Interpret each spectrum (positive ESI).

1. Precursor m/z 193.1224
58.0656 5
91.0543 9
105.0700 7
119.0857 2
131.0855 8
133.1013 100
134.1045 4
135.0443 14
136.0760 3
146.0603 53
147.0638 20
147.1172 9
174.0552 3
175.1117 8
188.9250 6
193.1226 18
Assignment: The ion is C12H17O2+. Estimated probability 0.99. Observed at 136 s.
Peak formulas, by exact mass: 193.1226 precursor; 175.1117 C12H15O+ loss of H2O; 147.1172 C11H15+ loss of CH2O2; 135.0443 C8H7O2+ loss of C4H10; 133.1013 C10H13+ loss of C2H4O2; 131.0855 C10H11+ loss of C2H6O2; 105.0700 C8H9+ loss of C4H8O2; 91.0543 C7H7+

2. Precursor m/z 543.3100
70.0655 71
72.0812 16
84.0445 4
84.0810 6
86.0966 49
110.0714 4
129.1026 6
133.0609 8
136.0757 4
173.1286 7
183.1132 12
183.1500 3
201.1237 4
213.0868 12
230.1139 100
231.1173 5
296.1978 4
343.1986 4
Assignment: C24H43N6O8+; most likely C24H42N6O8 as [M+H]+. No structure assigned. Estimated probability 0.94. Observed at 142 s.
Peak formulas, by exact mass: 343.1986 C15H27N4O5+; 296.1978 C15H26N3O3+; 230.1139 C9H16N3O4+; 213.0868 C9H13N2O4+; 183.1132 C9H15N2O2+; 173.1286 C8H17N2O2+; 136.0757 C8H10NO+; 133.0609 C4H9N2O3+; 129.1026 C6H13N2O+; 110.0714 C5H8N3+; 86.0966 C5H12N+; 84.0810 C5H10N+; 84.0445 C4H6NO+; 72.0812 C4H10N+; 70.0655 C4H8N+

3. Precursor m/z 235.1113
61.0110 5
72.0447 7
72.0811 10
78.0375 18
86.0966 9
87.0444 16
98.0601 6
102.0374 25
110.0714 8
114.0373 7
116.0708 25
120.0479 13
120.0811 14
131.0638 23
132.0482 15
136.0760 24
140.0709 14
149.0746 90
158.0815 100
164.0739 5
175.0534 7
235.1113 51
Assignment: C9H19N2O3S+; most likely C9H18N2O3S as [M+H]+. No structure assigned. Estimated probability 0.93. Observed at 145 s.
Peak formulas, by exact mass: 235.1113 precursor; 175.0534 C6H11N2O2S+ loss of C3H8O; 164.0739 C6H14NO2S+ loss of C3H5NO; 158.0815 C7H12NO3+ loss of C2H7NS; 149.0746 C5H13N2OS+ loss of C4H6O2; 140.0709 C7H10NO2+ loss of C2H9NOS; 136.0760 C8H10NO+ loss of CH9NO2S; 132.0482 C5H10NOS+; 131.0638 C5H11N2S+; 120.0811 C8H10N+; 120.0479 C4H10NOS+; 116.0708 C5H10NO2+; 114.0373 C5H8NS+; 102.0374 C4H8NS+; 98.0601 C5H8NO+; 87.0444 C4H7O2+; 86.0966 C5H12N+; 78.0375 C2H8NS+; 72.0811 C4H10N+; 72.0447 C3H6NO+; 61.0110 C2H5S+
Chance of each structure for C9H18N2O3S [M+H]+: 0.13 CC(O)CC(=O)NCCC(=O)NCCS (in silico); 0.87 other

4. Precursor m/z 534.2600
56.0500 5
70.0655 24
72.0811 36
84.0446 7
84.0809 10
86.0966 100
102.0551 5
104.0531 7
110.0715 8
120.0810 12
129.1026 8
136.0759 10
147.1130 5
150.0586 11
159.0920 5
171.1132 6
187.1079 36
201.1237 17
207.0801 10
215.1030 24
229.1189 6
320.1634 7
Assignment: C22H40N5O8S+; most likely C22H39N5O8S as [M+H]+. No structure assigned. Likely class: Polypeptides. Estimated probability 0.98. Observed at 168 s.
Peak formulas, by exact mass: 320.1634 C13H26N3O4S+; 229.1189 C10H17N2O4+; 215.1030 C9H15N2O4+; 201.1237 C9H17N2O3+; 187.1079 C8H15N2O3+; 171.1132 C8H15N2O2+; 159.0920 C10H11N2+; 150.0586 C5H12NO2S+; 147.1130 C6H15N2O2+; 136.0759 C8H10NO+; 129.1026 C6H13N2O+; 120.0810 C8H10N+; 110.0715 C5H8N3+; 104.0531 C4H10NS+; 102.0551 C4H8NO2+; 86.0966 C5H12N+; 84.0809 C5H10N+; 84.0446 C4H6NO+; 72.0811 C4H10N+; 70.0655 C4H8N+; 56.0500 C3H6N+

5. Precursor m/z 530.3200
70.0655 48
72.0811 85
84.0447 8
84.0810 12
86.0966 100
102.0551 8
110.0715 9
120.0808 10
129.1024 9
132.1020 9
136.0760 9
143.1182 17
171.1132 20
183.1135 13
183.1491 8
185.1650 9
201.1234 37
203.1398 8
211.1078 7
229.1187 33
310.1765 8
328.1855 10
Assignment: C24H44N5O8+; most likely C24H43N5O8 as [M+H]+. No structure assigned. Likely class: Carboxylic acids and derivatives. Estimated probability 0.94. Observed at 170 s.
Peak formulas, by exact mass: 310.1765 C15H24N3O4+; 229.1187 C10H17N2O4+; 211.1078 C10H15N2O3+; 203.1398 C9H19N2O3+; 201.1234 C9H17N2O3+; 185.1650 C10H21N2O+; 183.1491 C10H19N2O+; 183.1135 C9H15N2O2+; 171.1132 C8H15N2O2+; 143.1182 C7H15N2O+; 136.0760 C8H10NO+; 132.1020 C6H14NO2+; 129.1024 C6H13N2O+; 120.0808 C8H10N+; 110.0715 C5H8N3+; 102.0551 C4H8NO2+; 86.0966 C5H12N+; 84.0810 C5H10N+; 84.0447 C4H6NO+; 72.0811 C4H10N+; 70.0655 C4H8N+

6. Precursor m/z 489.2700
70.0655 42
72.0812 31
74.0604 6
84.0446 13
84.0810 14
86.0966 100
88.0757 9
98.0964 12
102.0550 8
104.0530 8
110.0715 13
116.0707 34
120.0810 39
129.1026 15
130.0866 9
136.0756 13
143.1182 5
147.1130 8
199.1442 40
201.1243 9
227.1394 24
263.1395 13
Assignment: The ion is C25H37N4O6+. Another ion of the same compound would help confirm this. Estimated probability 0.92. Observed at 179 s.
Peak formulas, by exact mass: 263.1395 C14H19N2O3+; 227.1394 C11H19N2O3+; 201.1243 C9H17N2O3+; 199.1442 C10H19N2O2+; 147.1130 C6H15N2O2+; 143.1182 C7H15N2O+; 136.0756 C8H10NO+; 130.0866 C6H12NO2+; 129.1026 C6H13N2O+; 120.0810 C8H10N+; 116.0707 C5H10NO2+; 110.0715 C5H8N3+; 102.0550 C4H8NO2+; 98.0964 C6H12N+; 88.0757 C4H10NO+; 86.0966 C5H12N+; 84.0810 C5H10N+; 84.0446 C4H6NO+; 74.0604 C3H8NO+; 72.0812 C4H10N+; 70.0655 C4H8N+

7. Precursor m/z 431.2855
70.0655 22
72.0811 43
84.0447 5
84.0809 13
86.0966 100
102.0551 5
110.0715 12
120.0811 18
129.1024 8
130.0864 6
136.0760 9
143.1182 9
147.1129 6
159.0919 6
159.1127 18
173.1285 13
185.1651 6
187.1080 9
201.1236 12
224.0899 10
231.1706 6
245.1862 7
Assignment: C20H39N4O6+; most likely C20H38N4O6 as [M+H]+. No structure assigned. Estimated probability 0.96. Observed at 180 s.
Peak formulas, by exact mass: 245.1862 C12H25N2O3+; 231.1706 C11H23N2O3+; 201.1236 C9H17N2O3+; 187.1080 C8H15N2O3+; 185.1651 C10H21N2O+; 173.1285 C8H17N2O2+; 159.1127 C7H15N2O2+; 159.0919 C10H11N2+; 147.1129 C6H15N2O2+; 143.1182 C7H15N2O+; 136.0760 C8H10NO+; 130.0864 C6H12NO2+; 129.1024 C6H13N2O+; 120.0811 C8H10N+; 110.0715 C5H8N3+; 102.0551 C4H8NO2+; 86.0966 C5H12N+; 84.0809 C5H10N+; 84.0447 C4H6NO+; 72.0811 C4H10N+; 70.0655 C4H8N+

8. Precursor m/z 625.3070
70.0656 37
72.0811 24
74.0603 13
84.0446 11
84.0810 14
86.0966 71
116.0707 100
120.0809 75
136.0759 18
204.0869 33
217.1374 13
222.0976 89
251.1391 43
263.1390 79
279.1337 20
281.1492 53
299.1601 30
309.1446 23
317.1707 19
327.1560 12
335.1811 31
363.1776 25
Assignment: C29H45N4O11+; most likely C29H44N4O11 as [M+H]+. No structure assigned. Estimated probability 0.92. Observed at 185 s.
Peak formulas, by exact mass: 363.1776 C15H27N2O8+; 327.1560 C15H23N2O6+; 317.1707 C14H25N2O6+; 309.1446 C15H21N2O5+; 299.1601 C14H23N2O5+; 281.1492 C14H21N2O4+; 279.1337 C14H19N2O4+; 263.1390 C14H19N2O3+; 251.1391 C13H19N2O3+; 222.0976 C8H16NO6+; 204.0869 C8H14NO5+; 136.0759 C8H10NO+; 120.0809 C8H10N+; 116.0707 C5H10NO2+; 86.0966 C5H12N+; 84.0810 C5H10N+; 84.0446 C4H6NO+; 74.0603 C3H8NO+; 72.0811 C4H10N+; 70.0656 C4H8N+
Chance of each structure for C29H44N4O11 [M+H]+: 0.07 CCC(C)C(NC(=O)C(CO)NCC(=O)C(O)C(O)C(O)CO)C(=O)NC(Cc1ccccc1)C(=O)N1CCCC1C(=O)O (in silico); 0.05 CC(C)CC(NC(=O)C(CO)NCC(=O)C(O)C(O)C(O)CO)C(=O)NC(Cc1ccccc1)C(=O)N1CCCC1C(=O)O (in silico); 0.88 other

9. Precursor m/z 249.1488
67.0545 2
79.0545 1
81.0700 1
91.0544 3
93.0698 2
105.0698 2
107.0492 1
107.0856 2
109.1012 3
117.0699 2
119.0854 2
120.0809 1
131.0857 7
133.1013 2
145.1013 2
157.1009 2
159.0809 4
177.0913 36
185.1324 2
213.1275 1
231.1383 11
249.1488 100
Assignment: The ion is C15H21O3+. Estimated probability 1.00. Observed at 187 s.
Peak formulas, by exact mass: 249.1488 precursor; 231.1383 C15H19O2+ loss of H2O; 185.1324 C14H17+ loss of CH2O2 + H2O; 177.0913 C11H13O2+ loss of C4H8O; 159.0809 C11H11O+ loss of C4H10O2; 157.1009 C12H13+ loss of C3H8O3; 145.1013 C11H13+; 133.1013 C10H13+; 131.0857 C10H11+; 119.0854 C9H11+; 117.0699 C9H9+; 109.1012 C8H13+; 107.0856 C8H11+; 105.0698 C8H9+; 93.0698 C7H9+; 91.0544 C7H7+; 79.0545 C6H7+; 67.0545 C5H7+

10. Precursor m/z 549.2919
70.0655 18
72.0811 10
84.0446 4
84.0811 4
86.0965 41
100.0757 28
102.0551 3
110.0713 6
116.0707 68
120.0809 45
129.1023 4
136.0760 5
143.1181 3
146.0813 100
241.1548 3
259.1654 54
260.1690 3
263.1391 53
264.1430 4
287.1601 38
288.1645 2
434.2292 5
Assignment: C27H41N4O8+; most likely C27H40N4O8 as [M+H]+. No structure assigned. Likely class: Carboxylic acids and derivatives. Estimated probability 0.96. Observed at 188 s.
Peak formulas, by exact mass: 434.2292 C22H32N3O6+; 287.1601 C13H23N2O5+; 263.1391 C14H19N2O3+; 259.1654 C12H23N2O4+; 146.0813 C6H12NO3+; 136.0760 C8H10NO+; 129.1023 C6H13N2O+; 120.0809 C8H10N+; 116.0707 C5H10NO2+; 110.0713 C5H8N3+; 100.0757 C5H10NO+; 86.0965 C5H12N+; 84.0446 C4H6NO+; 72.0811 C4H10N+; 70.0655 C4H8N+

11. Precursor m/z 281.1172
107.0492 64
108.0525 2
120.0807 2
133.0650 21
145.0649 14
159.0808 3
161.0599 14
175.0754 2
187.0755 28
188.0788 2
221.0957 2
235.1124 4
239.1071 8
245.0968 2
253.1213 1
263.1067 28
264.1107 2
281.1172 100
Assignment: The ion is C18H17O3+. Estimated probability 1.00. Observed at 194 s.
Peak formulas, by exact mass: 281.1172 precursor; 263.1067 C18H15O2+ loss of H2O; 239.1071 C16H15O2+ loss of C2H2O; 235.1124 C17H15O+ loss of CH2O2; 187.0755 C12H11O2+ loss of C6H6O; 161.0599 C10H9O2+; 159.0808 C11H11O+; 145.0649 C10H9O+; 133.0650 C9H9O+; 107.0492 C7H7O+

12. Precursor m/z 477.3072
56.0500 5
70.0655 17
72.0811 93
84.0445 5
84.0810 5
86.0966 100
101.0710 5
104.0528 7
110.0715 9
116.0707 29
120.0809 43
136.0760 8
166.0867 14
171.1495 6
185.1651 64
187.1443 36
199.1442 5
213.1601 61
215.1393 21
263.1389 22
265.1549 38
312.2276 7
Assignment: C25H41N4O5+; most likely C25H40N4O5 as [M+H]+. No structure assigned. Likely class: Polypeptides. Estimated probability 0.97. Observed at 200 s.
Peak formulas, by exact mass: 312.2276 C16H30N3O3+; 265.1549 C14H21N2O3+; 263.1389 C14H19N2O3+; 215.1393 C10H19N2O3+; 213.1601 C11H21N2O2+; 199.1442 C10H19N2O2+; 187.1443 C9H19N2O2+; 185.1651 C10H21N2O+; 171.1495 C9H19N2O+; 166.0867 C9H12NO2+; 136.0760 C8H10NO+; 120.0809 C8H10N+; 116.0707 C5H10NO2+; 110.0715 C5H8N3+; 101.0710 C4H9N2O+; 86.0966 C5H12N+; 84.0810 C5H10N+; 84.0445 C4H6NO+; 72.0811 C4H10N+; 70.0655 C4H8N+; 56.0500 C3H6N+
Chance of each structure for C25H40N4O5 [M+H]+: 0.19 CCC(C)C(N)C(=O)NC(C(=O)NC(C(=O)NC(Cc1ccccc1)C(=O)O)C(C)C)C(C)C (in silico); 0.03 CC(C)CC(N)C(=O)NC(C(=O)NC(C(=O)NC(Cc1ccccc1)C(=O)O)C(C)C)C(C)C (in silico); 0.78 other

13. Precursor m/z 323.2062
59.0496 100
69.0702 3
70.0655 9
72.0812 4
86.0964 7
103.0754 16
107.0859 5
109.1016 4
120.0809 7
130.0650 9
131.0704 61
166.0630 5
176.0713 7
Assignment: C15H31O7+; most likely C15H30O7 as [M+H]+. No structure assigned. Likely class: Organooxygen compounds. Estimated probability 0.94. Observed at 209 s.
Peak formulas, by exact mass: 131.0704 C6H11O3+; 109.1016 C8H13+; 107.0859 C8H11+; 103.0754 C5H11O2+; 59.0496 C3H7O+

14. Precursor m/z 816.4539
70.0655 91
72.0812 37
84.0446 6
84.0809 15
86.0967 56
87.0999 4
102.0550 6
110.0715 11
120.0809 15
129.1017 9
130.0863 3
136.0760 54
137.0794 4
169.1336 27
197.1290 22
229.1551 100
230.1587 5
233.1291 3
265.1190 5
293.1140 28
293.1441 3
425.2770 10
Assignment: The ion is C40H62N7O11+. Likely class: Carboxylic acids and derivatives. Estimated probability 0.91. Observed at 211 s.
Peak formulas, by exact mass: 229.1551 C11H21N2O3+; 197.1290 C10H17N2O2+; 169.1336 C9H17N2O+; 136.0760 C8H10NO+; 129.1017 C6H13N2O+; 120.0809 C8H10N+; 110.0715 C5H8N3+; 102.0550 C4H8NO2+; 86.0967 C5H12N+; 84.0809 C5H10N+; 84.0446 C4H6NO+; 72.0812 C4H10N+; 70.0655 C4H8N+

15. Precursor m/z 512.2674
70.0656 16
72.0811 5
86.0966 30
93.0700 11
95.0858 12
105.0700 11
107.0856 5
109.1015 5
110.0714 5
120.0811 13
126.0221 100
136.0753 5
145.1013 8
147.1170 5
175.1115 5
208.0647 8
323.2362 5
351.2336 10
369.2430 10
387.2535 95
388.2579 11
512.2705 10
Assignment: C26H42NO7S+; most likely C26H41NO7S as [M+H]+. No structure assigned. Likely class: Steroids and steroid derivatives. Estimated probability 0.87. Observed at 237 s.
Peak formulas, by exact mass: 512.2705 precursor; 387.2535 C24H35O4+; 369.2430 C24H33O3+; 351.2336 C24H31O2+; 323.2362 C23H31O+; 208.0647 C7H14NO4S+; 175.1115 C12H15O+; 147.1170 C11H15+; 145.1013 C11H13+; 136.0753 C8H10NO+; 126.0221 C2H8NO3S+; 120.0811 C8H10N+; 109.1015 C8H13+; 107.0856 C8H11+; 105.0700 C8H9+; 95.0858 C7H11+; 93.0700 C7H9+; 86.0966 C5H12N+; 72.0811 C4H10N+; 70.0656 C4H8N+

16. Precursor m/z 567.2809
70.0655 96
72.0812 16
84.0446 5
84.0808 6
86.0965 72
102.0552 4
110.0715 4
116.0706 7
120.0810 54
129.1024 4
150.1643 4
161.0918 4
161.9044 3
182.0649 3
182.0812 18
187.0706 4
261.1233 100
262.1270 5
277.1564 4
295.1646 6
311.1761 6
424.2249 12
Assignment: C30H39N4O7+; most likely C30H38N4O7 as [M+H]+. No structure assigned. Likely class: Carboxylic acids and derivatives. Estimated probability 0.92. Observed at 243 s.
Peak formulas, by exact mass: 311.1761 C19H23N2O2+; 295.1646 C15H23N2O4+; 261.1233 C14H17N2O3+; 182.0812 C9H12NO3+; 120.0810 C8H10N+; 116.0706 C5H10NO2+; 86.0965 C5H12N+; 84.0808 C5H10N+; 84.0446 C4H6NO+; 72.0812 C4H10N+; 70.0655 C4H8N+

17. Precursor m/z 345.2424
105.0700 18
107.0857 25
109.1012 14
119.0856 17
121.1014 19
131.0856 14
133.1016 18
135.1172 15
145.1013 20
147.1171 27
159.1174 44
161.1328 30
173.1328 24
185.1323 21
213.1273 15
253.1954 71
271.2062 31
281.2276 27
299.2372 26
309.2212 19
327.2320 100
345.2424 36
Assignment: Level 3: related to the [M+H-H2O]+ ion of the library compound, CC1(C(=O)O)CCCC2(C)C1CCC13CC(CCC21)C1(CO)OC31, with +C2H4 (+28.0313 Da). 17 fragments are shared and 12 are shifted. Ion formula C22H33O3+. The link is tentative. Observed at 244 s.
Peak formulas, by exact mass: 345.2424 precursor; 327.2320 C22H31O2+ loss of H2O; 309.2212 C22H29O+ loss of 2 H2O; 299.2372 C21H31O+ loss of CH2O2; 281.2276 C21H29+ loss of CH2O2 + H2O; 271.2062 C19H27O+ loss of C3H6O2; 253.1954 C19H25+ loss of C3H8O3; 185.1323 C14H17+; 173.1328 C13H17+; 161.1328 C12H17+; 159.1174 C12H15+; 147.1171 C11H15+; 145.1013 C11H13+; 135.1172 C10H15+; 133.1016 C10H13+; 131.0856 C10H11+; 121.1014 C9H13+; 119.0856 C9H11+; 109.1012 C8H13+; 107.0857 C8H11+; 105.0700 C8H9+

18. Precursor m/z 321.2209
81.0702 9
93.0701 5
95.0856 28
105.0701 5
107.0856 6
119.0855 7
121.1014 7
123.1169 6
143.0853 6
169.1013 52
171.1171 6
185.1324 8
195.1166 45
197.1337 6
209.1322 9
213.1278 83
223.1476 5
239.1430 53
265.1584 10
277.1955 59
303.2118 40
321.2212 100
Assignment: Best ion formula, uncertain: C23H29O+. Estimated probability 0.75. Observed at 254 s.
Peak formulas, by exact mass: 321.2212 precursor; 303.2118 C23H27+ loss of H2O; 277.1955 C21H25+ loss of C2H4O; 265.1584 C19H21O+ loss of C4H8; 239.1430 C17H19O+ loss of C6H10; 223.1476 C17H19+ loss of C6H10O; 213.1278 C15H17O+; 209.1322 C16H17+; 197.1337 C15H17+; 195.1166 C15H15+; 185.1324 C14H17+; 171.1171 C13H15+; 169.1013 C13H13+; 143.0853 C11H11+; 123.1169 C9H15+; 121.1014 C9H13+; 119.0855 C9H11+; 107.0856 C8H11+; 105.0701 C8H9+; 95.0856 C7H11+; 93.0701 C7H9+; 81.0702 C6H9+

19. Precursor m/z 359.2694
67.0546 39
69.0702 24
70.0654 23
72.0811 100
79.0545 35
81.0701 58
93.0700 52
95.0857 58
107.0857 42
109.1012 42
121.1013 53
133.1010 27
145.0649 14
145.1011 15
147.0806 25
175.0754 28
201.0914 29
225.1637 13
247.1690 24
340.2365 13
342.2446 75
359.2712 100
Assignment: Best ion formula, uncertain: C22H35N2O2+. Estimated probability 0.72. Observed at 255 s.
Peak formulas, by exact mass: 359.2712 precursor; 342.2446 C22H32NO2+ loss of NH3; 247.1690 C16H23O2+; 225.1637 C17H21+; 201.0914 C13H13O2+; 175.0754 C11H11O2+; 147.0806 C10H11O+; 145.1011 C11H13+; 145.0649 C10H9O+; 133.1010 C10H13+; 121.1013 C9H13+; 109.1012 C8H13+; 107.0857 C8H11+; 95.0857 C7H11+; 93.0700 C7H9+; 81.0701 C6H9+; 79.0545 C6H7+; 72.0811 C4H10N+; 70.0654 C4H8N+; 69.0702 C5H9+; 67.0546 C5H7+

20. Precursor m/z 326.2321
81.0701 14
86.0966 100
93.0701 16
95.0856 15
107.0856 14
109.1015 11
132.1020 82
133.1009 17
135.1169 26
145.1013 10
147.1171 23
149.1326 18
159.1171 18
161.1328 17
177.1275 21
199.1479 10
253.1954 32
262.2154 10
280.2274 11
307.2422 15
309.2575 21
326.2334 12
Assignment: The ion is C18H32NO4+. Likely class: Carboxylic acids and derivatives. Estimated probability 1.00. Observed at 270 s.
Peak formulas, by exact mass: 326.2334 precursor; 280.2274 C17H30NO2+ loss of CH2O2; 199.1479 C15H19+; 177.1275 C12H17O+; 161.1328 C12H17+; 159.1171 C12H15+; 149.1326 C11H17+; 147.1171 C11H15+; 145.1013 C11H13+; 135.1169 C10H15+; 133.1009 C10H13+; 132.1020 C6H14NO2+; 109.1015 C8H13+; 107.0856 C8H11+; 95.0856 C7H11+; 93.0701 C7H9+; 86.0966 C5H12N+; 81.0701 C6H9+
Chance of each structure for C18H31NO4 [M+H]+: 0.21 N-<9,10-dihydrojasmonoyl>-(S)-isoleucine, CCCCCC1C(=O)CCC1CC(=O)NC(C(=O)O)C(C)CC; 0.79 other

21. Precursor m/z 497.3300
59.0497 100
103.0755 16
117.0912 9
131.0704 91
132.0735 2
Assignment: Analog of PPG (8) (CC(O)COC(C)COC(C)COC(C)COC(C)COC(C)COC(C)COC(C)CO); mass difference +13.9793, +O -H2. 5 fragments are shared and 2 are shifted. Ion C24H49O10+, neutral C24H48O10. Suggests CH2 oxidized to a carbonyl. The formula is firmer than the structure. Observed at 274 s.
Peak formulas, by exact mass: 131.0704 C6H11O3+; 117.0912 C6H13O2+; 59.0497 C3H7O+

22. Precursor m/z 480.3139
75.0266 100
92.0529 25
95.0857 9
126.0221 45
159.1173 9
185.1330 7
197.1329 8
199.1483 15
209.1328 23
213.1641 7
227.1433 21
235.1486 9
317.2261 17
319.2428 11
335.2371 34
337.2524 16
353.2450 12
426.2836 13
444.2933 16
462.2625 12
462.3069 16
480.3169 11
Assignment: C27H46NO4S+; most likely C27H45NO4S as [M+H]+. No structure assigned. Likely class: Steroids and steroid derivatives. Estimated probability 0.92. Observed at 285 s.
Peak formulas, by exact mass: 480.3169 precursor; 444.2933 C27H42NO2S+ loss of 2 H2O; 426.2836 C27H40NOS+ loss of 3 H2O; 337.2524 C24H33O+; 335.2371 C24H31O+; 319.2428 C24H31+; 317.2261 C24H29+; 235.1486 C18H19+; 227.1433 C16H19O+; 213.1641 C16H21+; 209.1328 C16H17+; 199.1483 C15H19+; 197.1329 C15H17+; 185.1330 C14H17+; 159.1173 C12H15+; 126.0221 C2H8NO3S+; 95.0857 C7H11+; 92.0529 C3H10NS+; 75.0266 C3H7S+
Chance of each structure for C27H45NO4S [M+H]+: 0.14 CSCCNC(=O)CCC(C)C1CCC2C3C(O)CC4CC(O)CCC4(C)C3CC(=O)C12C (in silico); 0.86 other

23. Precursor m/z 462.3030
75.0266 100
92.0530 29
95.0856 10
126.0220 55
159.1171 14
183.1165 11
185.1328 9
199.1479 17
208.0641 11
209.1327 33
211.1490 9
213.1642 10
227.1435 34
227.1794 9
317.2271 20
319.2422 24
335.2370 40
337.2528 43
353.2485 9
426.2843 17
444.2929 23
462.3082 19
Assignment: Best ion formula, uncertain: C27H44NO3S+. Another ion of the same compound would help confirm this. Estimated probability 0.83. Co-elutes with scan 22, which gives this ion as a fragment: possibly formed in the source. Observed at 287 s.
Peak formulas, by exact mass: 462.3082 precursor; 444.2929 C27H42NO2S+ loss of H2O; 426.2843 C27H40NOS+ loss of 2 H2O; 353.2485 C24H33O2+; 337.2528 C24H33O+; 335.2370 C24H31O+; 319.2422 C24H31+; 317.2271 C24H29+; 227.1794 C17H23+; 227.1435 C16H19O+; 213.1642 C16H21+; 211.1490 C16H19+; 209.1327 C16H17+; 199.1479 C15H19+; 185.1328 C14H17+; 183.1165 C14H15+; 159.1171 C12H15+; 126.0220 C2H8NO3S+; 95.0856 C7H11+; 92.0530 C3H10NS+; 75.0266 C3H7S+

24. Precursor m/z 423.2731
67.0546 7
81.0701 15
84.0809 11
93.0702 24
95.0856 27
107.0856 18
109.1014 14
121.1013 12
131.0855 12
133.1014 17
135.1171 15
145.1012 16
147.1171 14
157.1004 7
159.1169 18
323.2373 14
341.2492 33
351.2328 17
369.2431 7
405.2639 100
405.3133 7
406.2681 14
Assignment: Level 4: C24H39O6+. Observed at 289 s.
Peak formulas, by exact mass: 405.2639 C24H37O5+ loss of H2O; 369.2431 C24H33O3+ loss of 3 H2O; 351.2328 C24H31O2+ loss of H8O4; 341.2492 C23H33O2+ loss of CH6O4; 323.2373 C23H31O+; 159.1169 C12H15+; 147.1171 C11H15+; 145.1012 C11H13+; 135.1171 C10H15+; 133.1014 C10H13+; 131.0855 C10H11+; 121.1013 C9H13+; 109.1014 C8H13+; 107.0856 C8H11+; 95.0856 C7H11+; 93.0702 C7H9+; 81.0701 C6H9+; 67.0546 C5H7+

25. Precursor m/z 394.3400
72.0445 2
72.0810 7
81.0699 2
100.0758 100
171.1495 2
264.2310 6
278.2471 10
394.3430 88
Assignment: C23H44N3O2+; most likely C23H43N3O2 as [M+H]+. No structure assigned. Estimated probability 0.97. Observed at 290 s.
Peak formulas, by exact mass: 394.3430 precursor; 278.2471 C18H32NO+; 100.0758 C5H10NO+; 72.0810 C4H10N+
Chance of each structure for C23H43N3O2 [M+H]+: 0.15 CCCCCC=CCC=CCCCC(=O)NCCCCNCCCNC(C)=O (in silico); 0.85 other

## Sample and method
Organism: Mus musculus
Instrument: Q Exactive
Extract: methanol-water (1:1)
Method: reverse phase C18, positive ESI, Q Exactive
Title: ABX 3D Mouse Plates 1-16
Accession: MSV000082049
